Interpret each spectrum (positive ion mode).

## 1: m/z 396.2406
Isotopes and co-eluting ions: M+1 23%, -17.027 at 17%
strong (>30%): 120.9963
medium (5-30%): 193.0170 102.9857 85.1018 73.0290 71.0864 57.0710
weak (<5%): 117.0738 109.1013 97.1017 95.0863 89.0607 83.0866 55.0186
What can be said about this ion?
Likely formula C18H34O6S ([M+NH4]+, ion C18H38NO6S+). tR 16.7 min. Collision energy 30.
Peak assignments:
  m/z 193.0170 C6H9O5S+
  m/z 120.9963 C3H5O3S+
  m/z 102.9857 C3H3O2S+
  m/z 89.0607 C4H9O2+
  m/z 85.1018 C6H13+
  m/z 73.0290 C3H5O2+
  m/z 71.0864 C5H11+
  m/z 57.0710 C4H9+
Chance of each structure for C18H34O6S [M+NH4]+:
  CCCCCCCCCCCCOC(=O)CCS(=O)(=O)CCC(=O)O (in silico) 17%
  none of these 83%

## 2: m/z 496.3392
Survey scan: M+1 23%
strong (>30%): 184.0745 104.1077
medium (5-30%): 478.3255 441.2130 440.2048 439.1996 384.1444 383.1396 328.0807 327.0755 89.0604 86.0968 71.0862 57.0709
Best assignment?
Lipid: LPC 16:0 (C24H50NO7P, [M+H]+). tR 17.5 min. Collision energy 30.
Peak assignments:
  m/z 184.0745 C5H15NO4P+
  m/z 104.1077 C5H14NO+
  m/z 86.0968 C5H12N+
  m/z 71.0862 C5H11+
  m/z 57.0709 C4H9+

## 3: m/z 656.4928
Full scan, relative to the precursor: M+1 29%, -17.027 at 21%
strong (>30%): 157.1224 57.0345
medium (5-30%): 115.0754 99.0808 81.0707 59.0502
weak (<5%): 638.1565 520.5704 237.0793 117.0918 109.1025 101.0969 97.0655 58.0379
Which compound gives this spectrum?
Likely formula C33H66O11 ([M+NH4]+, ion C33H70NO11+). tR 16.7 min. Collision energy 30.
Peak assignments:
  m/z 157.1224 C9H17O2+
  m/z 117.0918 C6H13O2+
  m/z 115.0754 C6H11O2+
  m/z 99.0808 C6H11O+
  m/z 81.0707 C6H9+
  m/z 59.0502 C3H7O+
  m/z 57.0345 C3H5O+
Chance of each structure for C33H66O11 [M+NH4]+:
  C=CCOCC(C)OCC(C)OCC(C)OCC(C)OCC(C)OCC(C)OCC(C)OCC(C)OCC(C)OCC(C)O (in silico) 10%
  C=CCOC(C)COC(C)COC(C)COC(C)COC(C)COC(C)COC(C)COC(C)COC(C)COC(C)CO (in silico) 8%
  CCC(C)(C)C(=O)OCC(C)OCC(C)OCC(C)OCC(C)OCC(C)OCC(C)OCC(C)OCC(C)OCC(C)O 3%
  C=CCOCCCOCCCOCCCOCCCOCCCOCCCOCCCOCCCOCCCOCC(C)O 3%
  none of these 76%

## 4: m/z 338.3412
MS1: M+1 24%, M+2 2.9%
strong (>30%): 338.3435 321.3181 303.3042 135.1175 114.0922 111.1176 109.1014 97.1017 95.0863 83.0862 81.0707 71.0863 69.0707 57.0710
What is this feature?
The ion is C22H44NO+. Likely class: Fatty Acyls. Possibly formed in the source. tR 17.0 min. Collision energy 30.
Peak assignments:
  m/z 338.3435 precursor
  m/z 135.1175 C10H15+
  m/z 114.0922 C6H12NO+
  m/z 111.1176 C8H15+
  m/z 109.1014 C8H13+
  m/z 97.1017 C7H13+
  m/z 95.0863 C7H11+
  m/z 83.0862 C6H11+
  m/z 81.0707 C6H9+
  m/z 71.0863 C5H11+
  m/z 69.0707 C5H9+
  m/z 57.0710 C4H9+

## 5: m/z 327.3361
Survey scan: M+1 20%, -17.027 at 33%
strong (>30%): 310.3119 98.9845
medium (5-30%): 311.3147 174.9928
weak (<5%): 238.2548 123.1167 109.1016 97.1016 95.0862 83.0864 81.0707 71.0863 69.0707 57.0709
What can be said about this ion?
The ion is C20H43N2O+. Possibly formed in the source. tR 16.8 min. Collision energy 30.
Peak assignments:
  m/z 310.3119 C20H40NO+

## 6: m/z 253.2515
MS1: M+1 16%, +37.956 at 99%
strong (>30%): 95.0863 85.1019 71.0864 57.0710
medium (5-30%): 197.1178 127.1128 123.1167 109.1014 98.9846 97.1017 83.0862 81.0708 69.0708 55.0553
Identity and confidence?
The ion is C17H33O+. tR 17.0 min. Collision energy 30.
Peak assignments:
  m/z 127.1128 C8H15O+
  m/z 123.1167 C9H15+
  m/z 109.1014 C8H13+
  m/z 97.1017 C7H13+
  m/z 95.0863 C7H11+
  m/z 85.1019 C6H13+
  m/z 83.0862 C6H11+
  m/z 81.0708 C6H9+
  m/z 71.0864 C5H11+
  m/z 69.0708 C5H9+
  m/z 57.0710 C4H9+
  m/z 55.0553 C4H7+

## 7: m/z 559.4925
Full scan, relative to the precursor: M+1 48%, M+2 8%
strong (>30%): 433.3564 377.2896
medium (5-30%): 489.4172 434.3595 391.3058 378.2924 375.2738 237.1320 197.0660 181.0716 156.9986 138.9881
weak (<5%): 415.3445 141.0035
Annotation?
Unknown. tR 17.7 min. Collision energy 30.

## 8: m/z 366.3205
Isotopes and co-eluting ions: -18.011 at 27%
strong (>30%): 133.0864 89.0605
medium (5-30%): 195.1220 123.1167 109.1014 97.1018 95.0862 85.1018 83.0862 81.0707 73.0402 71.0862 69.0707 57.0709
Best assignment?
Likely formula C19H40O5 ([M+NH4]+, ion C19H44NO5+). tR 17.0 min. Collision energy 30.
Peak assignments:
  m/z 123.1167 C9H15+
  m/z 109.1014 C8H13+
  m/z 97.1018 C7H13+
  m/z 95.0862 C7H11+
  m/z 85.1018 C6H13+
  m/z 83.0862 C6H11+
  m/z 81.0707 C6H9+
  m/z 71.0862 C5H11+
  m/z 69.0707 C5H9+
  m/z 57.0709 C4H9+
Chance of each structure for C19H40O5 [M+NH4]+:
  2-[2-[2-(2-undecoxyethoxy)ethoxy]ethoxy]ethanol, CCCCCCCCCCCOCCOCCOCCOCCO 50%
  2-[2-[2-[2-(9-methyldecoxy)ethoxy]ethoxy]ethoxy]ethanol, CC(C)CCCCCCCCOCCOCCOCCOCCO 4%
  none of these 46%

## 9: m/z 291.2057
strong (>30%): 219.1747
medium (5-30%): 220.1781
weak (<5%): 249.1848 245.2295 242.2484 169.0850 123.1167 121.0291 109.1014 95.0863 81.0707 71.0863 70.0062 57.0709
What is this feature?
No confident match or formula. tR 17.1 min. Collision energy 30.

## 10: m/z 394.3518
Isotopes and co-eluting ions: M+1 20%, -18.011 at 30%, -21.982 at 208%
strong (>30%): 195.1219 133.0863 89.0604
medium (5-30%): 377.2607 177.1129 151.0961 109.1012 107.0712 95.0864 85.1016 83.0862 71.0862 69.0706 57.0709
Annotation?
Likely formula C21H44O5 ([M+NH4]+, ion C21H48NO5+). tR 17.7 min. Collision energy 30.
Peak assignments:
  m/z 151.0961 C6H15O4+
  m/z 109.1012 C8H13+
  m/z 107.0712 C4H11O3+
  m/z 95.0864 C7H11+
  m/z 85.1016 C6H13+
  m/z 83.0862 C6H11+
  m/z 71.0862 C5H11+
  m/z 69.0706 C5H9+
  m/z 57.0709 C4H9+
Chance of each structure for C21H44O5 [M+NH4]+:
  2-[2-[2-(2-tridecoxyethoxy)ethoxy]ethoxy]ethanol, CCCCCCCCCCCCCOCCOCCOCCOCCO 30%
  2-[2-[2-[2-(11-methyldodecoxy)ethoxy]ethoxy]ethoxy]ethanol, CC(C)CCCCCCCCCCOCCOCCOCCOCCO 5%
  none of these 65%

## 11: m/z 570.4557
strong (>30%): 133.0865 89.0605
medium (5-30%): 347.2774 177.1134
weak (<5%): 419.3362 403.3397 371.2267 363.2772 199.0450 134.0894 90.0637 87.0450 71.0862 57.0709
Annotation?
Likely formula C29H60O9 ([M+NH4]+, ion C29H64NO9+). tR 17.7 min. Collision energy 30.
Peak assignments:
  m/z 177.1134 C8H17O4+
  m/z 133.0865 C6H13O3+
  m/z 89.0605 C4H9O2+
  m/z 57.0709 C4H9+
Chance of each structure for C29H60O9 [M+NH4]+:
  CCCCCCCCCCCC(C)OCCOCCOCCOCCOCCOCCOCCOCCO 26%
  CCCCCCCCCCCCCOCCOCCOCCOCCOCCOCCOCCOCCO 14%
  CCCCCCCCCCC(CC)OCCOCCOCCOCCOCCOCCOCCOCCO (in silico) 4%
  CCCCCCC(CCCCCC)OCCOCCOCCOCCOCCOCCOCCOCCO (in silico) 3%
  none of these 53%

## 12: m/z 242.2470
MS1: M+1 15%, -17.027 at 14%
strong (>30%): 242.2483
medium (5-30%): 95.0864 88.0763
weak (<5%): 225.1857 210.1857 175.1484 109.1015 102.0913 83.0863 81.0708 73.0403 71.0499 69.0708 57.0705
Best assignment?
Likely formula C15H31NO ([M+H]+, ion C15H32NO+). tR 17.4 min. Collision energy 30.
Peak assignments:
  m/z 242.2483 precursor
  m/z 109.1015 C8H13+
  m/z 102.0913 C5H12NO+
  m/z 95.0864 C7H11+
  m/z 88.0763 C4H10NO+
  m/z 83.0863 C6H11+
  m/z 81.0708 C6H9+
  m/z 71.0499 C4H7O+
  m/z 69.0708 C5H9+
  m/z 57.0705 C4H9+

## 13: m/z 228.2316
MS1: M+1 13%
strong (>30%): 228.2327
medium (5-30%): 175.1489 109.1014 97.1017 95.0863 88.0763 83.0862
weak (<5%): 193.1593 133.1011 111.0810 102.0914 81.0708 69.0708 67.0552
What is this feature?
Likely formula C14H29NO ([M+H]+, ion C14H30NO+). tR 16.9 min. Collision energy 30.
Peak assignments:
  m/z 228.2327 precursor
  m/z 111.0810 C7H11O+
  m/z 109.1014 C8H13+
  m/z 102.0914 C5H12NO+
  m/z 97.1017 C7H13+
  m/z 95.0863 C7H11+
  m/z 88.0763 C4H10NO+
  m/z 83.0862 C6H11+
  m/z 81.0708 C6H9+
  m/z 69.0708 C5H9+
  m/z 67.0552 C5H7+
Chance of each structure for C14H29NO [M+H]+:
  2-aminotetradec-3-en-1-ol, CCCCCCCCCCC=CC(N)CO 27%
  none of these 73%

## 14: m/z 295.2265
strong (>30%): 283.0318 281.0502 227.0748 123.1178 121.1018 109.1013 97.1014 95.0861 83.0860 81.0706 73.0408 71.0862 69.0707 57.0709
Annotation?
The ion is C18H31O3+. tR 17.2 min. Collision energy 30.
Peak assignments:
  m/z 123.1178 C9H15+
  m/z 121.1018 C9H13+
  m/z 109.1013 C8H13+
  m/z 97.1014 C7H13+
  m/z 95.0861 C7H11+
  m/z 83.0860 C6H11+
  m/z 81.0706 C6H9+
  m/z 71.0862 C5H11+
  m/z 69.0707 C5H9+
  m/z 57.0709 C4H9+

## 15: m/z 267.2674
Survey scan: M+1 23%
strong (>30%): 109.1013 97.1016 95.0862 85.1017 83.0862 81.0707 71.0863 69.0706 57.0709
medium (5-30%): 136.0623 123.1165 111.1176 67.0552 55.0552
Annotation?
The ion is C18H35O+. tR 17.1 min. Collision energy 30.
Peak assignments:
  m/z 123.1165 C9H15+
  m/z 111.1176 C8H15+
  m/z 109.1013 C8H13+
  m/z 97.1016 C7H13+
  m/z 95.0862 C7H11+
  m/z 85.1017 C6H13+
  m/z 83.0862 C6H11+
  m/z 81.0707 C6H9+
  m/z 71.0863 C5H11+
  m/z 69.0706 C5H9+
  m/z 67.0552 C5H7+
  m/z 57.0709 C4H9+
  m/z 55.0552 C4H7+
Chance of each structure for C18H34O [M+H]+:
  octadec-1-yn-3-ol, C#CC(O)CCCCCCCCCCCCCCC 5%
  octadec-1-en-5-one, C=CCCC(=O)CCCCCCCCCCCCC 5%
  octadec-17-en-6-one, C=CCCCCCCCCCCC(=O)CCCCC 4%
  none of these 86%

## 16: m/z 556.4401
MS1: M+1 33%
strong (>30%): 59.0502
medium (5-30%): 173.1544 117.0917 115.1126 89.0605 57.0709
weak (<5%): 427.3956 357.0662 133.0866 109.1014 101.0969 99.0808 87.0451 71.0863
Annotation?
Likely formula C28H58O9 ([M+NH4]+, ion C28H62NO9+). Likely class: Organooxygen compounds. tR 16.7 min. Collision energy 30.
Peak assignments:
  m/z 173.1544 C10H21O2+
  m/z 117.0917 C6H13O2+
  m/z 115.1126 C7H15O+
  m/z 89.0605 C4H9O2+
  m/z 59.0502 C3H7O+
  m/z 57.0709 C4H9+
Chance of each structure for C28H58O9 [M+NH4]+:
  CCCCOCC(C)OCC(C)OCC(C)OCC(C)OCC(C)OCC(C)OCC(C)OCC(C)O 49%
  CCCCOC(C)COC(C)COC(C)COC(C)COC(C)COC(C)COC(C)COC(C)CO 8%
  none of these 43%

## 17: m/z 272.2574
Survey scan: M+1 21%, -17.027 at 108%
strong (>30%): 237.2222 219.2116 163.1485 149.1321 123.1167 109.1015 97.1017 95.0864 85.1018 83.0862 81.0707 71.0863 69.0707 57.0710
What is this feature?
The ion is C16H34NO2+. tR 17.7 min. Collision energy 30.
Peak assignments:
  m/z 237.2222 C16H29O+
  m/z 219.2116 C16H27+
  m/z 149.1321 C11H17+
  m/z 123.1167 C9H15+
  m/z 109.1015 C8H13+
  m/z 97.1017 C7H13+
  m/z 95.0864 C7H11+
  m/z 85.1018 C6H13+
  m/z 83.0862 C6H11+
  m/z 81.0707 C6H9+
  m/z 71.0863 C5H11+
  m/z 69.0707 C5H9+
  m/z 57.0710 C4H9+

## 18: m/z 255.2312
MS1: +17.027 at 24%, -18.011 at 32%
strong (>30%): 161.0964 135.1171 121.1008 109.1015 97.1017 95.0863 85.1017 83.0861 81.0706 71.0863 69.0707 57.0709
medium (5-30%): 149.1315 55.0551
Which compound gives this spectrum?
The ion is C16H31O2+. Likely class: Fatty Acyls. tR 16.9 min. Collision energy 30.
Peak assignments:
  m/z 135.1171 C10H15+
  m/z 121.1008 C9H13+
  m/z 109.1015 C8H13+
  m/z 97.1017 C7H13+
  m/z 95.0863 C7H11+
  m/z 85.1017 C6H13+
  m/z 83.0861 C6H11+
  m/z 81.0706 C6H9+
  m/z 71.0863 C5H11+
  m/z 69.0707 C5H9+
  m/z 57.0709 C4H9+
  m/z 55.0551 C4H7+

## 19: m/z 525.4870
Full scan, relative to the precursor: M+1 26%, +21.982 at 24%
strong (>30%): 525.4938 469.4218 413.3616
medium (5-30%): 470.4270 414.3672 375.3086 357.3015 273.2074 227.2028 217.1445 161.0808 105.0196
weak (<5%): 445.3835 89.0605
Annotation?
Unassigned. tR 16.9 min. Collision energy 30.

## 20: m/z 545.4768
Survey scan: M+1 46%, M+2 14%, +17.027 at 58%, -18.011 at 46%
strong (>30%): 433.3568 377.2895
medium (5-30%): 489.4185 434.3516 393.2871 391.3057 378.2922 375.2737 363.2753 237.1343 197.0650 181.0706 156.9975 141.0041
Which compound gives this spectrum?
Not annotated. tR 17.6 min. Collision energy 30.

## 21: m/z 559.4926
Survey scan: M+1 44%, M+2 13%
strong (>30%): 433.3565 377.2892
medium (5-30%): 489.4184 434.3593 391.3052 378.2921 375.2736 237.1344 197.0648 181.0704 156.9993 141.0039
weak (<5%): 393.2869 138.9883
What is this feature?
No annotation. tR 17.1 min. Collision energy 30.

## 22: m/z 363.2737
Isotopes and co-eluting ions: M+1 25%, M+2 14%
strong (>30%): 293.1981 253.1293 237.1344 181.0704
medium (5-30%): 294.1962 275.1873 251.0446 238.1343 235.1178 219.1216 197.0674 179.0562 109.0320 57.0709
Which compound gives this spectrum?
Unassigned. tR 16.8 min. Collision energy 30.

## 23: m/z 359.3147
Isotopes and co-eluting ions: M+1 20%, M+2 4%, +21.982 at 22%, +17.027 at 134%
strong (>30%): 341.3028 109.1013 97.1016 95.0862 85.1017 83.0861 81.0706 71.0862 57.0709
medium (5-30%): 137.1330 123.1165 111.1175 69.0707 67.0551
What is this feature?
Lipid MG 18:0 (C21H42O4, [M+H]+), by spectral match. tR 17.1 min. Collision energy 30.
Peak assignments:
  m/z 137.1330 C10H17+
  m/z 123.1165 C9H15+
  m/z 111.1175 C8H15+
  m/z 109.1013 C8H13+
  m/z 97.1016 C7H13+
  m/z 95.0862 C7H11+
  m/z 85.1017 C6H13+
  m/z 83.0861 C6H11+
  m/z 81.0706 C6H9+
  m/z 71.0862 C5H11+
  m/z 69.0707 C5H9+
  m/z 67.0551 C5H7+
  m/z 57.0709 C4H9+

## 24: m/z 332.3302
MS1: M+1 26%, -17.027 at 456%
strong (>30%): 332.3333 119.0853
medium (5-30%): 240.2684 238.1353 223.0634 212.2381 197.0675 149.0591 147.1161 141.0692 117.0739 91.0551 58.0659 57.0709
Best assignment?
The ion is C23H42N+. tR 16.8 min. Collision energy 30.
Peak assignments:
  m/z 332.3333 precursor
  m/z 212.2381 C14H30N+
  m/z 119.0853 C9H11+
  m/z 91.0551 C7H7+
  m/z 58.0659 C3H8N+
  m/z 57.0709 C4H9+
Chance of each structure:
  Benzyl-dimethyl-tetradecylammonium, CCCCCCCCCCCCCC[N+](C)(C)Cc1ccccc1 as [M]+ 7%
  (4-ethylphenyl)methyl-dimethyl-(2-methylundecyl)azanium, CCCCCCCCCC(C)C[N+](C)(C)Cc1ccc(CC)cc1 as [M]+ 5%
  3-benzyl-2-methyl-2-pentadecanamine, CCCCCCCCCCCCC(Cc1ccccc1)C(C)(C)N as [M+H]+ 4%
  none of these 84%

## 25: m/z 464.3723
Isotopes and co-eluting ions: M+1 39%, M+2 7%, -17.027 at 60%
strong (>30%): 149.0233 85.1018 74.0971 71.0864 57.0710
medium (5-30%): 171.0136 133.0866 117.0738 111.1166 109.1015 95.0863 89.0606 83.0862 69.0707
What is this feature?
The ion is C28H50NO4+. tR 17.7 min. Collision energy 30.
Peak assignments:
  m/z 149.0233 C8H5O3+
  m/z 111.1166 C8H15+
  m/z 109.1015 C8H13+
  m/z 95.0863 C7H11+
  m/z 85.1018 C6H13+
  m/z 83.0862 C6H11+
  m/z 71.0864 C5H11+
  m/z 69.0707 C5H9+
  m/z 57.0710 C4H9+

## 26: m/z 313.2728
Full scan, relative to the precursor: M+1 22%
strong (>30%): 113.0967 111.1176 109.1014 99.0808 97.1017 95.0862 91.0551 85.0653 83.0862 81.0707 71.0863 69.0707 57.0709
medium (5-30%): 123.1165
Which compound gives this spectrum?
The ion is C19H37O3+. tR 16.9 min. Collision energy 30.
Peak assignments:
  m/z 123.1165 C9H15+
  m/z 113.0967 C7H13O+
  m/z 111.1176 C8H15+
  m/z 109.1014 C8H13+
  m/z 99.0808 C6H11O+
  m/z 97.1017 C7H13+
  m/z 95.0862 C7H11+
  m/z 91.0551 C7H7+
  m/z 85.0653 C5H9O+
  m/z 83.0862 C6H11+
  m/z 81.0707 C6H9+
  m/z 71.0863 C5H11+
  m/z 69.0707 C5H9+
  m/z 57.0709 C4H9+
Chance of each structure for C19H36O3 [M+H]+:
  CCCCCCCCC1OC1CCCCCCCC(=O)OC 11%
  none of these 89%

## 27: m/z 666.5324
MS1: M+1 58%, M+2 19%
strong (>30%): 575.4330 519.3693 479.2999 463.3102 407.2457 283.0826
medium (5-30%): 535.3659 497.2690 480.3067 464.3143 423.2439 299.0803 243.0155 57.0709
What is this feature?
Unknown. tR 17.6 min. Collision energy 30.

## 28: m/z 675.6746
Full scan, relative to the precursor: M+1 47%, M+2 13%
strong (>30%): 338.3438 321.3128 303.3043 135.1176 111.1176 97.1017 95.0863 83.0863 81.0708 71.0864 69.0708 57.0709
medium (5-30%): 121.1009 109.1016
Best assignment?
The ion is C44H87N2O2+. tR 17.1 min. Collision energy 30.
Peak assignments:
  m/z 338.3438 C22H44NO+
  m/z 135.1176 C10H15+
  m/z 121.1009 C9H13+
  m/z 111.1176 C8H15+
  m/z 109.1016 C8H13+
  m/z 97.1017 C7H13+
  m/z 95.0863 C7H11+
  m/z 83.0863 C6H11+
  m/z 81.0708 C6H9+
  m/z 71.0864 C5H11+
  m/z 69.0708 C5H9+
  m/z 57.0709 C4H9+

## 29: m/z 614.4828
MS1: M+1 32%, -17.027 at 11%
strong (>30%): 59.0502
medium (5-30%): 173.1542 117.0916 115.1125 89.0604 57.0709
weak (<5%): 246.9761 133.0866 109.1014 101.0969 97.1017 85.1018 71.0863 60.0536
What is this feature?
Likely formula C31H64O10 ([M+NH4]+, ion C31H68NO10+). tR 17.1 min. Collision energy 30.
Peak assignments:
  m/z 173.1542 C10H21O2+
  m/z 117.0916 C6H13O2+
  m/z 115.1125 C7H15O+
  m/z 89.0604 C4H9O2+
  m/z 59.0502 C3H7O+
  m/z 57.0709 C4H9+
Chance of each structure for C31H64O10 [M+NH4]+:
  CCCCOCC(C)OCC(C)OCC(C)OCC(C)OCC(C)OCC(C)OCC(C)OCC(C)OCC(C)O 46%
  CCCCOC(C)COC(C)COC(C)COC(C)COC(C)COC(C)COC(C)COC(C)COC(C)CO 9%
  none of these 45%

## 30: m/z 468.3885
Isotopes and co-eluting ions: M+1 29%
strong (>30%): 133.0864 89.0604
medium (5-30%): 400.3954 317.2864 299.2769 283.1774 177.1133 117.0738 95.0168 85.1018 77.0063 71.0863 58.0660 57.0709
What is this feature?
The ion is C24H54NO7+. tR 17.3 min. Collision energy 30.
Peak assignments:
  m/z 85.1018 C6H13+
  m/z 71.0863 C5H11+
  m/z 57.0709 C4H9+

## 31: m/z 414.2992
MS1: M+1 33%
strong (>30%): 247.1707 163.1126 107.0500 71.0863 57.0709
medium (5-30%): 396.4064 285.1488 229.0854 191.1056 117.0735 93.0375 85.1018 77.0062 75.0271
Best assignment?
Likely formula C26H36O3 ([M+NH4]+, ion C26H40NO3+). tR 17.5 min. Collision energy 30.
Peak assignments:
  m/z 285.1488 C18H21O3+
  m/z 247.1707 C16H23O2+
  m/z 163.1126 C11H15O+
  m/z 107.0500 C7H7O+
  m/z 85.1018 C6H13+
  m/z 71.0863 C5H11+
  m/z 57.0709 C4H9+

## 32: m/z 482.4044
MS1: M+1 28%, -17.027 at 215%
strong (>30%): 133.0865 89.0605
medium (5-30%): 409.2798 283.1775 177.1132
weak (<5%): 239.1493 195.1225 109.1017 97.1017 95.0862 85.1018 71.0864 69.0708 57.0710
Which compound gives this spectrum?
Likely formula C25H52O7 ([M+NH4]+, ion C25H56NO7+). tR 17.7 min. Collision energy 30.
Peak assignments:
  m/z 71.0864 C5H11+
  m/z 57.0710 C4H9+
Chance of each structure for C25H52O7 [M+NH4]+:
  CCCCCCCCCCCCCOCCOCCOCCOCCOCCOCCO 30%
  CC(C)CCCCCCCCCCOCCOCCOCCOCCOCCOCCO 9%
  none of these 61%

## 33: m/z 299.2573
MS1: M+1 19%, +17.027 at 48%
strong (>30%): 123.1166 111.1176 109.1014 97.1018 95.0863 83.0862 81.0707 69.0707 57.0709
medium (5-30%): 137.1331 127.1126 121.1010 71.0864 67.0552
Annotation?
The ion is C18H35O3+. tR 17.0 min. Collision energy 30.
Peak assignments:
  m/z 137.1331 C10H17+
  m/z 127.1126 C8H15O+
  m/z 123.1166 C9H15+
  m/z 121.1010 C9H13+
  m/z 111.1176 C8H15+
  m/z 109.1014 C8H13+
  m/z 97.1018 C7H13+
  m/z 95.0863 C7H11+
  m/z 83.0862 C6H11+
  m/z 81.0707 C6H9+
  m/z 71.0864 C5H11+
  m/z 69.0707 C5H9+
  m/z 67.0552 C5H7+
  m/z 57.0709 C4H9+

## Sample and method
Sample origin: Homo sapiens
Instrument: Agilent 6545 QTOF
Strain: MDA-MB-231
Extract: 80% methanol
Material: breast cancer cells
Genotype: KDM2B knockdown (shKDM2B)
Run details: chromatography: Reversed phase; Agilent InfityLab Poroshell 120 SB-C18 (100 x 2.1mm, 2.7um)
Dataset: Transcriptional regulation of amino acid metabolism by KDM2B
